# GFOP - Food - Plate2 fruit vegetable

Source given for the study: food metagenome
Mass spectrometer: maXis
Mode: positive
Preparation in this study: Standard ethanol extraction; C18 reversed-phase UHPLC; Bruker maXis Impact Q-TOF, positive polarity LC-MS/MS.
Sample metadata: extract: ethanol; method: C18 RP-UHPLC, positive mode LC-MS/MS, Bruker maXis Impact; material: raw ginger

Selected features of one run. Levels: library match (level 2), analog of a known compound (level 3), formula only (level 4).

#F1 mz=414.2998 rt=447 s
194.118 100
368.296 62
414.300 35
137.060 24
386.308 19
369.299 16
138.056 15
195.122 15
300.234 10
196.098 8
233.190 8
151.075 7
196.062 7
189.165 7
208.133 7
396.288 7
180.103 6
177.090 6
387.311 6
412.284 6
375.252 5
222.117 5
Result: The ion is C26H40NO3+.
Annotated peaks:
138.056 = C7H8NO2+
151.075 = C9H11O2+
180.103 = C10H14NO2+
189.165 = C14H21+
194.118 = C11H16NO2+
196.098 = C10H14NO3+
233.190 = C16H25O+
300.234 = C20H30NO+
368.296 = C25H38NO+
386.308 = C25H40NO2+
414.300 = C26H40NO3+ precursor

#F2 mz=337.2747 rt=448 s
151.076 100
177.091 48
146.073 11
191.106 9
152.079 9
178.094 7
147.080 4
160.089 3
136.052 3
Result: C21H37O3+; most likely C21H36O3 as [M+H]+. No structure assigned.
Annotated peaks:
146.073 = C10H10O+•
151.076 = C9H11O2+
177.091 = C11H13O2+

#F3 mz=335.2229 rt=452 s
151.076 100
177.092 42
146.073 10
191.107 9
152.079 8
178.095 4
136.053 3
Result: The ion is C20H31O4+.
Annotated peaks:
146.073 = C10H10O+•
151.076 = C9H11O2+
177.092 = C11H13O2+
191.107 = C12H15O2+

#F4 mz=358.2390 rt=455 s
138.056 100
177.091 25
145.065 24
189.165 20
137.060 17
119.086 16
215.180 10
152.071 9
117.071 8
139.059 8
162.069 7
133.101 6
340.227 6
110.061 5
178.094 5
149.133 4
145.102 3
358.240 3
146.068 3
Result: C22H32NO3+; most likely C22H31NO3 as [M+H]+. No structure assigned.
Annotated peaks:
110.061 = C6H8NO+
117.071 = C9H9+
119.086 = C9H11+
133.101 = C10H13+
138.056 = C7H8NO2+
145.065 = C10H9O+
152.071 = C8H10NO2+
177.091 = C11H13O2+
189.165 = C14H21+
215.180 = C16H23+
340.227 = C22H30NO2+
358.240 = C22H32NO3+ precursor

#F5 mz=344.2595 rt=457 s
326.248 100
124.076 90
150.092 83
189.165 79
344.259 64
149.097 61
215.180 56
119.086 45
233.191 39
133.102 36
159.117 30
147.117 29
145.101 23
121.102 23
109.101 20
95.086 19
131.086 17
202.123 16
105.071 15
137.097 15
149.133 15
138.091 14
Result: The ion is C22H34NO2+.
Annotated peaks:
95.086 = C7H11+
105.071 = C8H9+
109.101 = C8H13+
119.086 = C9H11+
121.102 = C9H13+
124.076 = C7H10NO+
131.086 = C10H11+
133.102 = C10H13+
137.097 = C9H13O+
138.091 = C8H12NO+
145.101 = C11H13+
147.117 = C11H15+
149.097 = C10H13O+
149.133 = C11H17+
150.092 = C9H12NO+
159.117 = C12H15+
189.165 = C14H21+
202.123 = C13H16NO+
215.180 = C16H23+
233.191 = C16H25O+
326.248 = C22H32NO+
344.259 = C22H34NO2+ precursor

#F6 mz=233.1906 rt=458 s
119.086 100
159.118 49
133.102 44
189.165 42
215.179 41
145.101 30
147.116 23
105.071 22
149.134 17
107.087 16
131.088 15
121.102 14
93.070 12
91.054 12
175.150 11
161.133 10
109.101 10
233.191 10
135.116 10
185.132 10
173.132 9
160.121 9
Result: The ion is C16H25O+. Co-elutes with F5, which gives this ion as a fragment: possibly formed in the source.
Annotated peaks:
91.054 = C7H7+
93.070 = C7H9+
105.071 = C8H9+
107.087 = C8H11+
109.101 = C8H13+
119.086 = C9H11+
121.102 = C9H13+
133.102 = C10H13+
145.101 = C11H13+
147.116 = C11H15+
149.134 = C11H17+
159.118 = C12H15+
161.133 = C12H17+
173.132 = C13H17+
185.132 = C14H17+
189.165 = C14H21+
215.179 = C16H23+
233.191 = C16H25O+ precursor

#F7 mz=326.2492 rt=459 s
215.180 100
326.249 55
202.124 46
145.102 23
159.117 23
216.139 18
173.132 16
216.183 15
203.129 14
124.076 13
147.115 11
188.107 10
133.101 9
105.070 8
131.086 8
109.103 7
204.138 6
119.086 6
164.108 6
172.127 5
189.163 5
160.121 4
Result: The ion is C22H32NO+. This ion alone may not settle the call.
Annotated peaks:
105.070 = C8H9+
119.086 = C9H11+
124.076 = C7H10NO+
131.086 = C10H11+
133.101 = C10H13+
145.102 = C11H13+
159.117 = C12H15+
164.108 = C10H14NO+
173.132 = C13H17+
188.107 = C12H14NO+
189.163 = C14H21+
202.124 = C13H16NO+
204.138 = C13H18NO+
215.180 = C16H23+
216.139 = C14H18NO+
326.249 = C22H32NO+ precursor

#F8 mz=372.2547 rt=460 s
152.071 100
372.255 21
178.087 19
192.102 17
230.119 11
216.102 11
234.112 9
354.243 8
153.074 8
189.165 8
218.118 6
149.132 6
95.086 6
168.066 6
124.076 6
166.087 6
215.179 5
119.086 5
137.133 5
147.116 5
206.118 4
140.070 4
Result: C23H34NO3+; most likely C23H33NO3 as [M+H]+. No structure assigned.
Annotated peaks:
95.086 = C7H11+
119.086 = C9H11+
124.076 = C7H10NO+
137.133 = C10H17+
140.070 = C7H10NO2+
149.132 = C11H17+
152.071 = C8H10NO2+
166.087 = C9H12NO2+
168.066 = C8H10NO3+
178.087 = C10H12NO2+
189.165 = C14H21+
192.102 = C11H14NO2+
206.118 = C12H16NO2+
216.102 = C13H14NO2+
218.118 = C13H16NO2+
230.119 = C14H16NO2+
234.112 = C13H16NO3+
354.243 = C23H32NO2+
372.255 = C23H34NO3+ precursor

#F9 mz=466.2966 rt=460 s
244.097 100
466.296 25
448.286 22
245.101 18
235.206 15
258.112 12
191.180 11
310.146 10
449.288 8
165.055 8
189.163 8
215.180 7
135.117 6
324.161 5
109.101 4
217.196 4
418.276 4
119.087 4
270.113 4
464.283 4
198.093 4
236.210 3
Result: Best ion formula, uncertain: C29H40NO4+.
Annotated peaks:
109.101 = C8H13+
119.087 = C9H11+
135.117 = C10H15+
165.055 = C9H9O3+
189.163 = C14H21+
191.180 = C14H23+
215.180 = C16H23+
217.196 = C16H25+
235.206 = C16H27O+
244.097 = C14H14NO3+
258.112 = C15H16NO3+
310.146 = C19H20NO3+
324.161 = C20H22NO3+
418.276 = C28H36NO2+
448.286 = C29H38NO3+
466.296 = C29H40NO4+ precursor

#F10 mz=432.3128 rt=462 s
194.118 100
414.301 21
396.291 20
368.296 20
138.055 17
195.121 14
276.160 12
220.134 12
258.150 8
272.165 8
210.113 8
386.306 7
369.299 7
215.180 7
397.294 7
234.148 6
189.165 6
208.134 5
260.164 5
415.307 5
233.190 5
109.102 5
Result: The ion is C26H42NO4+.
Annotated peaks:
109.102 = C8H13+
138.055 = C7H8NO2+
189.165 = C14H21+
194.118 = C11H16NO2+
208.134 = C12H18NO2+
210.113 = C11H16NO3+
215.180 = C16H23+
220.134 = C13H18NO2+
233.190 = C16H25O+
258.150 = C16H20NO2+
260.164 = C16H22NO2+
272.165 = C17H22NO2+
276.160 = C16H22NO3+
368.296 = C25H38NO+
386.306 = C25H40NO2+
396.291 = C26H38NO2+
414.301 = C26H40NO3+

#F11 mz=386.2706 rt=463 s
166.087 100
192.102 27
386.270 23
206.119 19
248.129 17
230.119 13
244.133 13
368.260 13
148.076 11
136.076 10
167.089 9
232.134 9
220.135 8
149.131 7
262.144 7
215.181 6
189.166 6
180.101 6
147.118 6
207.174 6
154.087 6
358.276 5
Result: C24H36NO3+; most likely C24H35NO3 as [M+H]+. No structure assigned.
Annotated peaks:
136.076 = C8H10NO+
147.118 = C11H15+
148.076 = C9H10NO+
154.087 = C8H12NO2+
166.087 = C9H12NO2+
192.102 = C11H14NO2+
206.119 = C12H16NO2+
207.174 = C14H23O+
220.135 = C13H18NO2+
230.119 = C14H16NO2+
232.134 = C14H18NO2+
244.133 = C15H18NO2+
248.129 = C14H18NO3+
262.144 = C15H20NO3+
358.276 = C23H36NO2+
368.260 = C24H34NO2+
386.270 = C24H36NO3+ precursor

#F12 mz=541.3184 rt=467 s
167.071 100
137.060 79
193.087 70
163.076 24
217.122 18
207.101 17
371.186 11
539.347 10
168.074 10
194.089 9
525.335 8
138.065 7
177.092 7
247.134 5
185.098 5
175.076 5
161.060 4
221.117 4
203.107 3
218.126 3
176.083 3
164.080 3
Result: The ion is C32H45O7+.
Annotated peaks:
161.060 = C10H9O2+
163.076 = C10H11O2+
167.071 = C9H11O3+
175.076 = C11H11O2+
177.092 = C11H13O2+
193.087 = C11H13O3+
207.101 = C12H15O3+
217.122 = C14H17O2+
247.134 = C15H19O3+
371.186 = C22H27O5+

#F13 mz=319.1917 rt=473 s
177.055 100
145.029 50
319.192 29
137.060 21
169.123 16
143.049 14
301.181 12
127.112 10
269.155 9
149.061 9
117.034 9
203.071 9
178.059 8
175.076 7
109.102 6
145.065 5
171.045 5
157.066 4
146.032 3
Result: The ion is C19H27O4+.
Annotated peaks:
109.102 = C8H13+
117.034 = C8H5O+
127.112 = C8H15O+
143.049 = C10H7O+
145.029 = C9H5O2+
145.065 = C10H9O+
149.061 = C9H9O2+
169.123 = C10H17O2+
171.045 = C11H7O2+
175.076 = C11H11O2+
177.055 = C10H9O3+
203.071 = C12H11O3+
269.155 = C18H21O2+
301.181 = C19H25O3+
319.192 = C19H27O4+ precursor

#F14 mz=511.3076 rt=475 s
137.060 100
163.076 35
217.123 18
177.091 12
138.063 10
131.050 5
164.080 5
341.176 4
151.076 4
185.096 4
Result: The ion is C31H43O6+.
Annotated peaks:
131.050 = C9H7O+
151.076 = C9H11O2+
163.076 = C10H11O2+
177.091 = C11H13O2+
217.123 = C14H17O2+
341.176 = C21H25O4+

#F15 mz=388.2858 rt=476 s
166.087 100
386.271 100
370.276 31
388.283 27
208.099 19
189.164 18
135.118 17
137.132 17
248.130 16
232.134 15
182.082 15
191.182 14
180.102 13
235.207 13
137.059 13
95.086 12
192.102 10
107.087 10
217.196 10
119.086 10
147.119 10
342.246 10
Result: C24H38NO3+; most likely C24H37NO3 as [M+H]+. No structure assigned.
Annotated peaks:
95.086 = C7H11+
107.087 = C8H11+
119.086 = C9H11+
135.118 = C10H15+
137.132 = C10H17+
166.087 = C9H12NO2+
180.102 = C10H14NO2+
182.082 = C9H12NO3+
189.164 = C14H21+
192.102 = C11H14NO2+
217.196 = C16H25+
232.134 = C14H18NO2+
235.207 = C16H27O+
248.130 = C14H18NO3+
370.276 = C24H36NO2+
388.283 = C24H38NO3+ precursor

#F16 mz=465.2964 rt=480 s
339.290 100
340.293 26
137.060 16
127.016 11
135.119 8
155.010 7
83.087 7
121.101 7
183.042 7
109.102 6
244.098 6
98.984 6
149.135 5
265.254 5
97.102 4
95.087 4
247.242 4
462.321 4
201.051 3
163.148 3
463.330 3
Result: C23H46O7P+; most likely C23H45O7P as [M+H]+. No structure assigned.
Candidates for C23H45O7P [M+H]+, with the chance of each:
CCCCCCCCC=CCCCCCCCC(=O)OCC(O)COP(=O)(O)OCC (0.48)
CCCCCCCCC=CCCCCCCCC(=O)OCC(O)COP(=O)(OC)OC (0.19)
other (0.33)
Annotated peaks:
97.102 = C7H13+
98.984 = H4O4P+
109.102 = C8H13+
121.101 = C9H13+
127.016 = C2H8O4P+
155.010 = C3H8O5P+
183.042 = C5H12O5P+
265.254 = C18H33O+
339.290 = C21H39O3+

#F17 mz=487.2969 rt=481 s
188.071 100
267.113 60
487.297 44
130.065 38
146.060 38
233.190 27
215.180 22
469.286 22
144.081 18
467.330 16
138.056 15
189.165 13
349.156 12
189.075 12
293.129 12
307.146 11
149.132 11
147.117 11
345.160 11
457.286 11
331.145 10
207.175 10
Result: Best ion formula, uncertain: C31H39N2O3+.
Annotated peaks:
130.065 = C9H8N+
138.056 = C7H8NO2+
144.081 = C10H10N+
146.060 = C9H8NO+
147.117 = C11H15+
149.132 = C11H17+
188.071 = C11H10NO2+
189.165 = C14H21+
207.175 = C14H23O+
215.180 = C16H23+
233.190 = C16H25O+
267.113 = C16H15N2O2+
293.129 = C18H17N2O2+
307.146 = C19H19N2O2+
331.145 = C21H19N2O2+
345.160 = C22H21N2O2+
349.156 = C21H21N2O3+
457.286 = C30H37N2O2+
469.286 = C31H37N2O2+
487.297 = C31H39N2O3+ precursor

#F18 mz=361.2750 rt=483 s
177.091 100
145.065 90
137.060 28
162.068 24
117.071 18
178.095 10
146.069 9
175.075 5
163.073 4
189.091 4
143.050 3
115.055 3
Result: The ion is C23H37O3+. Class: Phenols.
Annotated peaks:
117.071 = C9H9+
145.065 = C10H9O+
162.068 = C10H10O2+•
175.075 = C11H11O2+
177.091 = C11H13O2+

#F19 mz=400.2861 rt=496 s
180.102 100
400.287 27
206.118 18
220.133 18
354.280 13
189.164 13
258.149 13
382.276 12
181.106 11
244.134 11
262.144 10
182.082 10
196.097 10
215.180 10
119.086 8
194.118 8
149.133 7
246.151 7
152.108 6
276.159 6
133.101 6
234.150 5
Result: Best ion formula, uncertain: C25H38NO3+.
Annotated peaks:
119.086 = C9H11+
133.101 = C10H13+
149.133 = C11H17+
152.108 = C9H14NO+
180.102 = C10H14NO2+
182.082 = C9H12NO3+
189.164 = C14H21+
194.118 = C11H16NO2+
196.097 = C10H14NO3+
206.118 = C12H16NO2+
215.180 = C16H23+
220.133 = C13H18NO2+
234.150 = C14H20NO2+
244.134 = C15H18NO2+
246.151 = C15H20NO2+
258.149 = C16H20NO2+
262.144 = C15H20NO3+
276.159 = C16H22NO3+
354.280 = C24H36NO+
382.276 = C25H36NO2+
400.287 = C25H38NO3+ precursor

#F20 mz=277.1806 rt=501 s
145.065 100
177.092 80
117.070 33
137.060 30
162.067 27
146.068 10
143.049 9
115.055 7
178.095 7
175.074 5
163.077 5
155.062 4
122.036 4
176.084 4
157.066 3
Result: Putatively 6-Gingerol (C17H26O4, [M+H-H2O]+): CCCCCC(O)CC(=O)CCc1ccc(O)c(OC)c1.
Annotated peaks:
115.055 = C9H7+
117.070 = C9H9+
143.049 = C10H7O+
145.065 = C10H9O+
162.067 = C10H10O2+•
163.077 = C10H11O2+
177.092 = C11H13O2+
